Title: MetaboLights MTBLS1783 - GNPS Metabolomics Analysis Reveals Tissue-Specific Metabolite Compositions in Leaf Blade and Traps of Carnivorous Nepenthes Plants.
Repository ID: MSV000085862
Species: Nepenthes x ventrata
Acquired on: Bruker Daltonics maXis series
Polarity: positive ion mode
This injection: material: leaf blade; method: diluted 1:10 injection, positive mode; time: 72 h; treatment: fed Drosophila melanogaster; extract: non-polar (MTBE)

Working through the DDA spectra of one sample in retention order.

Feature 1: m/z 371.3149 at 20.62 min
45.035 9
59.048 14 C3H7O+
67.055 10
71.085 8 C5H11+
86.095 7
91.056 14
101.064 10
110.081 9
113.132 8 C8H17+
129.054 100 C6H9O3+
130.060 12
147.064 48 C6H11O4+
157.047 8
161.133 10
268.263 11
268.310 8
280.125 11
369.334 15
ID: The ion is C22H43O4+.

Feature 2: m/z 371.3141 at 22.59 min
71.085 22 C5H11+
80.948 10
83.050 14
86.061 9
91.054 17 C7H7+
92.058 12
101.059 9 C5H9O2+
111.044 19 C6H7O2+
111.116 8 C8H15+
129.053 100 C6H9O3+
129.083 9
130.056 13
137.093 10
147.068 15
149.061 9
161.128 8
175.033 9
243.235 10
ID: The ion is C22H43O4+.

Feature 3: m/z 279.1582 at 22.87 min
45.033 16 C2H5O+
57.070 23 C4H9+
81.082 11
87.043 13
89.059 12
95.004 12
95.048 18 C6H7O+
105.043 11
112.051 15
119.085 14 C9H11+
121.029 17 C7H5O2+
122.026 11
149.023 100 C8H5O3+
167.085 16 C13H11+
197.150 11
201.047 12
243.190 11
261.151 12
ID: The ion is C16H23O4+. Class: Benzene and substituted derivatives.
Chance of each structure for C16H22O4 [M+H]+: Dibutyl phthalate, CCCCOC(=O)c1ccccc1C(=O)OCCCC 0.26; Diisobutyl phthalate, CC(C)COC(=O)c1ccccc1C(=O)OCC(C)C 0.10; 2-Methyl butyl propyl phthalate, CCCOC(=O)c1ccccc1C(=O)OCC(C)CC 0.07; Octyl hydrogen phthalate, CCCCCCCCOC(=O)c1ccccc1C(=O)O 0.06; none of these 0.51

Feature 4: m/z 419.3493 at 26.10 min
57.070 25 C4H9+
59.060 5
71.085 14 C5H11+
80.947 6
81.070 9 C6H9+
85.102 7 C6H13+
90.976 6
105.059 7
107.048 100 C7H7O+
149.022 6
149.059 22 C9H9O2+
167.034 7
195.102 5 C11H15O3+
216.934 5
226.950 6
256.003 5
331.180 6
401.303 6
ID: C27H47O3+; most likely C27H46O3 as [M+H]+. No structure assigned. Class: Fatty Acyls.
Chance of each structure for C27H46O3 [M+H]+: octadecyl 3-(4-hydroxyphenyl)propanoate, CCCCCCCCCCCCCCCCCCOC(=O)CCc1ccc(O)cc1 0.23; none of these 0.77

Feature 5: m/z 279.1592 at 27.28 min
57.069 13
65.038 9 C5H5+
79.058 8
90.977 9
93.068 9
101.096 9 C6H13O+
112.111 10
121.028 14 C7H5O2+
121.043 17
123.080 11 C8H11O+
133.085 9
147.046 14
148.114 10
149.023 100 C8H5O3+
151.022 9
190.098 8
201.044 9
222.146 12
ID: The ion is C16H23O4+. Class: Benzene and substituted derivatives.
Chance of each structure for C16H22O4 [M+H]+: Dibutyl phthalate, CCCCOC(=O)c1ccccc1C(=O)OCCCC 0.22; Diisobutyl phthalate, CC(C)COC(=O)c1ccccc1C(=O)OCC(C)C 0.07; Octyl hydrogen phthalate, CCCCCCCCOC(=O)c1ccccc1C(=O)O 0.06; none of these 0.65

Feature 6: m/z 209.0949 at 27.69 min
71.061 4 C3H7N2+
72.044 100 C3H6NO+
78.984 46 CH3O2S+
96.010 3
96.995 29 CH5O3S+
100.021 4 C4H6NS+
102.036 5
115.006 5
120.047 30 C4H10NOS+ loss of C3H7NO2
121.031 5 C4H9O2S+ loss of C3H8N2O
138.058 6 C4H12NO2S+ loss of C3H5NO
146.063 10 C6H12NOS+ loss of CH5NO2
164.073 12 C6H14NO2S+ loss of CH3NO
173.074 9 C7H13N2OS+ loss of 2 H2O
191.083 4
192.069 20 C7H14NO3S+ loss of NH3
193.072 6
209.094 4 C7H17N2O3S+ precursor
ID: C7H17N2O3S+; most likely C7H16N2O3S as [M+H]+. No structure assigned.
